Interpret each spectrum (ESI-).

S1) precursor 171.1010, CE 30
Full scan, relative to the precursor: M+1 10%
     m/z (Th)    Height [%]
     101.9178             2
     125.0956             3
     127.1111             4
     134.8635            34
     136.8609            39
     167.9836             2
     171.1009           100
Not annotated. Retention 1.3 min.

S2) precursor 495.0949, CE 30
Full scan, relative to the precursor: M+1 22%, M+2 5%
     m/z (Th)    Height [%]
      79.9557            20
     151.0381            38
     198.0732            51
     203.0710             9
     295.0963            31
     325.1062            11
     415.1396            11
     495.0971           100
Unknown. Retention 1.3 min.

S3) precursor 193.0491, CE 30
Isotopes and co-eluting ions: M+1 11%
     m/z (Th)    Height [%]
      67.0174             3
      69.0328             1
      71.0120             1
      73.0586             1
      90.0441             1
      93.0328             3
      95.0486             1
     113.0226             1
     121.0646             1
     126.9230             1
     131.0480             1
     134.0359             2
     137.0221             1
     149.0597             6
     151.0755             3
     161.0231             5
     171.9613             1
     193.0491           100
The ion is C10H9O4-. Estimated probability 0.95. Retention 1.3 min.

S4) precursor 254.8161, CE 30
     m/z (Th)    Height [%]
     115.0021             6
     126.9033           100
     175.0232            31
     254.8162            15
Unassigned. Retention 1.3 min.

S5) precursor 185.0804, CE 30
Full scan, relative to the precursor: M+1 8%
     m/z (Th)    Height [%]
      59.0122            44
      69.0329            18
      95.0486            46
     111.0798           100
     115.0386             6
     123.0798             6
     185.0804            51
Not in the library, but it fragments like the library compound (CCC(C)(O)C1(C(=O)O)COC(=O)C1) offset by -15.9949 = -O. Likely C9H14O4, observed as [M-H]-. Reads as one oxygen fewer (a deoxy form). The link is tentative. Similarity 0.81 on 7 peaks. Retention 1.3 min.

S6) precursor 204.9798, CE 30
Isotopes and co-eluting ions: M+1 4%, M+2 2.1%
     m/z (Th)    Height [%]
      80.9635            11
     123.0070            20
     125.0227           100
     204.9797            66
Likely formula C6H6O6S ([M-H]-, ion C6H5O6S-). Class: Organic sulfuric acids and derivatives. Estimated probability 0.98. Retention 1.4 min.
Ranked candidates for C6H6O6S [M-H]-: Pyrogallol-2-O-sulfate, O=S(=O)(O)Oc1c(O)cccc1O: 6%; 4-hydroxycatechol sulfate, O=S(=O)(O)Oc1cc(O)ccc1O: 6%; Pyrogallol-1-O-sulphate, O=S(=O)(O)Oc1cccc(O)c1O: 4%; (3,4-dihydroxyphenyl) hydrogen sulfate, O=S(=O)(O)Oc1ccc(O)c(O)c1 (in silico): 4%; not listed: 80%

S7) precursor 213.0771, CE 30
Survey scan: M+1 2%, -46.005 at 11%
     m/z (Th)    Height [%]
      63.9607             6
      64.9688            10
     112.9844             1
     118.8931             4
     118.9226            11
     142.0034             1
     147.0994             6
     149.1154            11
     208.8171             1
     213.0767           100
No confident match or formula. Retention 1.4 min.

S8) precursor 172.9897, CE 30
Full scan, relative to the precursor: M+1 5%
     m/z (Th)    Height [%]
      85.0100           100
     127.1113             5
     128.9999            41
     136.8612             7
The ion is C6H5O4S-. Another ion of the same compound would help confirm this. Estimated probability 0.92. Retention 1.4 min.

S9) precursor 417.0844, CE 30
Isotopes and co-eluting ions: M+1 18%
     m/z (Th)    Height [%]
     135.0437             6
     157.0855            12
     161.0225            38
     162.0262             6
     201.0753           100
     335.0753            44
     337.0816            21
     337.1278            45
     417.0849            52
Unassigned. Retention 1.4 min.

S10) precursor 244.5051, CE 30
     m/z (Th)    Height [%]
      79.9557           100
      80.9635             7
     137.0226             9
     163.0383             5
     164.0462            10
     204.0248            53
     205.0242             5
Unknown. Retention 1.4 min.

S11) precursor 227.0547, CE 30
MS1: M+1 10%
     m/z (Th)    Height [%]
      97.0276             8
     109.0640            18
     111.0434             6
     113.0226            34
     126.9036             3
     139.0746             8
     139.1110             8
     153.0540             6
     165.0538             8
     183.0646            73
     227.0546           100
The ion is C10H11O6-. Estimated probability 0.98. Retention 1.4 min.

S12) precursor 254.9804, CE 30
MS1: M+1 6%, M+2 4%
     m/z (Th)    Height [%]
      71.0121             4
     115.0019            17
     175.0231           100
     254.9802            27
Likely formula C6H8O9S ([M-H]-, ion C6H7O9S-). Estimated probability 0.99. Retention 1.4 min.
Ranked candidates for C6H8O9S [M-H]-: ascorbic acid 2-sulfate, O=C1OC(C(O)CO)C(O)=C1OS(=O)(=O)O: 24%; Ascorbic acid 3-sulfate, O=C1OC(C(O)CO)C(OS(=O)(=O)O)=C1O: 8%; not listed: 68%

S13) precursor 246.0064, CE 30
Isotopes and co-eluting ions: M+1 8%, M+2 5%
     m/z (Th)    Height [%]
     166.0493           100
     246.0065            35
Likely formula C8H9NO6S ([M-H]-, ion C8H8NO6S-). Class: Organic sulfuric acids and derivatives. Estimated probability 1.00. Retention 1.4 min.

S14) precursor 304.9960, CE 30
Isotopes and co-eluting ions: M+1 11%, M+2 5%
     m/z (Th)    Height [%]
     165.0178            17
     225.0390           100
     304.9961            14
Likely formula C10H10O9S ([M-H]-, ion C10H9O9S-). Estimated probability 0.99. Retention 1.5 min.

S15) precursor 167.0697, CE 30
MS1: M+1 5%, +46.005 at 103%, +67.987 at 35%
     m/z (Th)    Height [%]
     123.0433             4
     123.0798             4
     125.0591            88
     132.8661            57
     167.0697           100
Unassigned. Retention 1.5 min.

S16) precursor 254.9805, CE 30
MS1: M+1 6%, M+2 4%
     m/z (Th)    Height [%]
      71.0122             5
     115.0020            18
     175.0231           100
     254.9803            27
Likely formula C6H8O9S ([M-H]-, ion C6H7O9S-). Estimated probability 0.99. Retention 1.5 min.
Ranked candidates for C6H8O9S [M-H]-: ascorbic acid 2-sulfate, O=C1OC(C(O)CO)C(O)=C1OS(=O)(=O)O: 24%; Ascorbic acid 3-sulfate, O=C1OC(C(O)CO)C(OS(=O)(=O)O)=C1O: 8%; not listed: 68%

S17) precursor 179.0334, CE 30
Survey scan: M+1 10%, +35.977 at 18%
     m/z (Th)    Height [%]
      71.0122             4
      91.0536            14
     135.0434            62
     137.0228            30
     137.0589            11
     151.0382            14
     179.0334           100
The ion is C9H7O4-. Estimated probability 0.91. Retention 1.5 min.

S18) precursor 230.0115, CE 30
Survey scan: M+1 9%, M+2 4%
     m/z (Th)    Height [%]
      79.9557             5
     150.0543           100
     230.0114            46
[M-H]- of C8H9NO5S: Paracetamol sulfate, CC(=O)Nc1ccc(OS(=O)(=O)O)cc1. Estimated probability 0.96. Retention 1.5 min.
Ranked candidates for C8H9NO5S [M-H]-: Paracetamol sulfate, CC(=O)Nc1ccc(OS(=O)(=O)O)cc1: 96%; not listed: 4%

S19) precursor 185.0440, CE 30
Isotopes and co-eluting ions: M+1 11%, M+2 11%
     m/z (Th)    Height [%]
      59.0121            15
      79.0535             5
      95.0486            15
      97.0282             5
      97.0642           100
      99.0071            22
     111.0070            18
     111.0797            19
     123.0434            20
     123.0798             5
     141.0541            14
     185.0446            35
The ion is C8H9O5-. Estimated probability 0.91. Retention 1.5 min.

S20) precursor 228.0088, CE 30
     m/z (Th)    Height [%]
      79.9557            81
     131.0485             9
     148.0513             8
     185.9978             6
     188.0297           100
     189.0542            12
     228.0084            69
Unknown. Retention 1.5 min.

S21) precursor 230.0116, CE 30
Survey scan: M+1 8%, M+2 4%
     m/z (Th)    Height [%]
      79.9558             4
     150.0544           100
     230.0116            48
[M-H]- of C8H9NO5S: Paracetamol sulfate, CC(=O)Nc1ccc(OS(=O)(=O)O)cc1. Estimated probability 0.96. Retention 1.6 min.
Ranked candidates for C8H9NO5S [M-H]-: Paracetamol sulfate, CC(=O)Nc1ccc(OS(=O)(=O)O)cc1: 96%; not listed: 4%

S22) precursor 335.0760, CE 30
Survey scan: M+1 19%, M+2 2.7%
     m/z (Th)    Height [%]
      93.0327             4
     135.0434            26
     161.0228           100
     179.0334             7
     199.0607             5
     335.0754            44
Likely formula C16H16O8 ([M-H]-, ion C16H15O8-). Class: Cinnamic acids and derivatives. Estimated probability 0.87. Retention 1.6 min.
Ranked candidates for C16H16O8 [M-H]-: 3-Caffeoylquinic acid lactone, O=C(C=Cc1ccc(O)c(O)c1)OC1CC2(O)CC(OC2=O)C1O: 10%; 4-Caffeoyl-1,5-quinide, O=C(C=Cc1ccc(O)c(O)c1)OC1C(O)CC2(O)CC1OC2=O: 9%; 4-o-caffeoylshikimic acid, O=C(C=Cc1ccc(O)c(O)c1)OC1C(O)C=C(C(=O)O)CC1O: 4%; Dactylifric acid, O=C(C=Cc1ccc(O)c(O)c1)OC1C=C(C(=O)O)CC(O)C1O: 4%; O=C(C=Cc1ccc(O)c(O)c1)OC1CC2(O)CC(O)C1OC2=O: 3%; not listed: 70%

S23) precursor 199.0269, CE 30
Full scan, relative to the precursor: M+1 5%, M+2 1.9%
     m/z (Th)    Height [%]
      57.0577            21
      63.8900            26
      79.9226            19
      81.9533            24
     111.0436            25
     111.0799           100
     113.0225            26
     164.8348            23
No confident match or formula. Retention 1.6 min.

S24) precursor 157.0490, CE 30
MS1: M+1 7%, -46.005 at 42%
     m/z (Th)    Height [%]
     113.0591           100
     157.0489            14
The ion is C7H9O4-. Estimated probability 1.00. Retention 1.6 min.

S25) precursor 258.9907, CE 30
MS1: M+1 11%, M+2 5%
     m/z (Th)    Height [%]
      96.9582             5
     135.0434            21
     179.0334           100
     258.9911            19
Likely formula C9H8O7S ([M-H]-, ion C9H7O7S-). Estimated probability 1.00. Retention 1.6 min.

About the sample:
Organism: Homo sapiens
Acquired on: Thermo Q Exactive Plus Orbitrap
Preparation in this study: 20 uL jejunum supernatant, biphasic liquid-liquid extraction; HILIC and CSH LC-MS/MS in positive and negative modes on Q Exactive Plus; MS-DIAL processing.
Material: jejunum lumen supernatant
Time: time point 8
Method: HILIC, negative mode
Sample metadata: factor: Time point 8
Study: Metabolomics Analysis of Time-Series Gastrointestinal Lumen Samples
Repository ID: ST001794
